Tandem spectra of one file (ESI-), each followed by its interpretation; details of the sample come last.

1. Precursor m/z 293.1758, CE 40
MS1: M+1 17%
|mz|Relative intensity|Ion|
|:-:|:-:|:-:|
|96.9588|17||
|136.0882|20|C9H12O-•|
|177.0914|7|C11H13O2-|
|192.1152|26|C12H16O2-•|
|193.1590|47|C13H21O-|
|220.1465|48|C14H20O2-•|
|221.1541|100|C14H21O2- (C3H4O2 lost)|
|236.1050|70|C13H16O4-•|
|249.1866|17||
|293.1762|55|C17H25O4- (precursor)|
Which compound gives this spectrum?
The ion is best explained as C17H25O4-. Observed at 3.8 min.

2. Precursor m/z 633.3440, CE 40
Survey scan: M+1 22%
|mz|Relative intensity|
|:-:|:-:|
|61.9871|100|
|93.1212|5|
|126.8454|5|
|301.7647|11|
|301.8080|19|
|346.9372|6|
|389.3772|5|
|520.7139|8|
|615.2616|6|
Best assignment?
No confident match or formula. Observed at 3.8 min.

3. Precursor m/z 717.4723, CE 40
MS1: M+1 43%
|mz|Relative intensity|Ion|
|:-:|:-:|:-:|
|61.9873|22||
|78.9578|6||
|210.2286|7||
|227.2017|17|C14H27O2-|
|251.2031|6||
|253.2166|100|C16H29O2-|
|279.2336|14||
|281.2480|16|C18H33O2-|
|301.7851|11||
|717.4724|40|C38H70O10P- (precursor)|
Annotation?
Composition C38H70O10P-; not identified further. Observed at 3.8 min.

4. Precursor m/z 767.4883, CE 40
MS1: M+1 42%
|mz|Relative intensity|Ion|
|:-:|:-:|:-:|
|149.1070|17||
|152.9960|14|C3H6O5P-|
|227.2007|35|C14H27O2-|
|253.2171|100|C16H29O2-|
|303.2325|76|C20H31O2-|
|341.0564|13||
|370.2029|15||
|498.9825|14||
|572.3879|15||
|767.4880|34|C42H72O10P- (precursor)|
Identity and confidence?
phosphatidylglycerol (or its isomer BMP); PG 16:1_20:4; C42H73O10P; [M-H]-. Observed at 3.9 min.

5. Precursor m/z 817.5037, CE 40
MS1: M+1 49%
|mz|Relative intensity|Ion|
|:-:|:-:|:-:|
|59.0126|7||
|78.9577|4||
|152.9947|6|C3H6O5P-|
|200.7698|3||
|279.2329|100|C18H31O2-|
|283.2429|14|C21H31-|
|301.7769|3||
|301.8095|3||
|327.2331|48|C22H31O2-|
|817.5034|22|C46H74O10P- (precursor)|
Best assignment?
Head-group and chain ions give phosphatidylglycerol (or its isomer BMP): PG 18:2_22:6, C46H75O10P, [M-H]-. Double-bond positions are not determined. Observed at 3.9 min.

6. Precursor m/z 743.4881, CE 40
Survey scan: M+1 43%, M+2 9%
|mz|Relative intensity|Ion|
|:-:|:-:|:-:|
|78.9578|5||
|152.9946|5|C3H6O5P-|
|251.2012|12|C16H27O2-|
|253.1863|4||
|253.2170|100|C16H29O2-|
|279.2328|84|C18H31O2-|
|281.2478|12|C18H33O2-|
|301.8022|3||
|305.2474|4||
|743.4862|37|C40H72O10P- (precursor)|
Annotation?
Lipid: PG 16:1_18:2 (C40H73O10P, [M-H]-). Observed at 3.9 min.

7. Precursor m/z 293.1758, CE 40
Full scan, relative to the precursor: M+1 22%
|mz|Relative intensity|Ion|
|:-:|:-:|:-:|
|96.9590|14||
|136.0882|20|C9H12O-•|
|192.1146|21|C12H16O2-•|
|193.1593|46|C13H21O-|
|205.1236|7|C13H17O2- (C4H8O2 lost)|
|220.1465|46|C14H20O2-•|
|221.1542|100|C14H21O2- (C3H4O2 lost)|
|236.1051|68|C13H16O4-•|
|249.1846|16|C16H25O2- (CO2 lost)|
|293.1771|50|C17H25O4- (precursor)|
Annotation?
The ion is best explained as C17H25O4-. Observed at 3.9 min.

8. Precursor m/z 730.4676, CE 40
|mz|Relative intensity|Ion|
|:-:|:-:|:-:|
|78.9580|100|O3P-|
|152.9950|83|C3H6O5P-|
|225.1842|33||
|249.9548|21||
|253.2162|91|C16H29O2-|
|281.2469|87||
|301.7771|67||
|601.7003|21||
|643.4357|93||
|730.4753|20||
What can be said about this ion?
Lipid: PS 32:2 (C38H70NO10P, [M-H]-). Observed at 3.9 min.

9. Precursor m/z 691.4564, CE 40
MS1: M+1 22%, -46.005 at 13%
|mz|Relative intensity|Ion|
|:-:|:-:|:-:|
|92.9861|19||
|109.9860|21||
|136.8534|18||
|152.9948|20|C3H6O5P-|
|168.0259|17||
|227.2018|88|C14H27O2-|
|253.2179|97||
|281.2469|43||
|285.2706|17||
|691.4553|100|C36H68O10P- (precursor)|
Best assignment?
phosphatidylglycerol (or its isomer BMP); PG 14:0_16:1; C36H69O10P; [M-H]-. Observed at 3.9 min.

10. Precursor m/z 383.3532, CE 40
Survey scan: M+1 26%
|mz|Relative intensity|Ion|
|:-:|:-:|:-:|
|76.1020|5||
|83.0490|7||
|138.0172|5||
|301.8045|17||
|337.3472|56|C23H45O- (CH2O2 lost)|
|383.3539|100|C24H47O3- (precursor)|
Identity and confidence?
Composition C24H47O3-; not identified further. Observed at 3.9 min.

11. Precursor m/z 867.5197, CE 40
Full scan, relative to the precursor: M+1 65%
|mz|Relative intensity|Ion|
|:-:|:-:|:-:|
|78.9575|15||
|152.9949|12|C3H6O5P-|
|283.2442|26||
|285.2583|15|C21H33-|
|301.7785|15||
|301.8116|11||
|327.2323|72|C22H31O2-|
|329.2489|100|C22H33O2-|
|559.4162|10|C38H55O3-|
|867.5192|26|C50H76O10P- (precursor)|
What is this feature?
Level 3: PG 22:5_22:6 | C50H77O10P | [M-H]-. Observed at 3.9 min.

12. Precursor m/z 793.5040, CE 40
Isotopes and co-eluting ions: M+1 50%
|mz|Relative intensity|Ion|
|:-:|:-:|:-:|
|78.9581|13|O3P-|
|152.9945|10||
|253.2173|100|C16H29O2-|
|279.2329|45|C18H31O2-|
|281.2491|14||
|301.2183|7||
|301.7954|21||
|303.2322|32|C20H31O2-|
|329.2480|55|C22H33O2-|
|793.5029|44|C44H74O10P- (precursor)|
Best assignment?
Level 3: PG 38:6 | C44H75O10P | [M-H]-. Sum composition; the individual chains are not resolved. Observed at 3.9 min.

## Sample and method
Sample origin: Homo sapiens; Rickettsia parkeri
MS platform: Thermo Q Exactive HF hybrid Orbitrap
Preparation in this study: Cells washed in PBS, scraped, extracted in ice-cold methanol with internal lipid standards; HILIC metabolomics and lipidomics on Q Exactive HF, positive and negative mode separately, full MS-ddMS2.
Material: A549 cells
Time: 4 days
Strain: A549
Treatment: Rickettsia parkeri infection
Project: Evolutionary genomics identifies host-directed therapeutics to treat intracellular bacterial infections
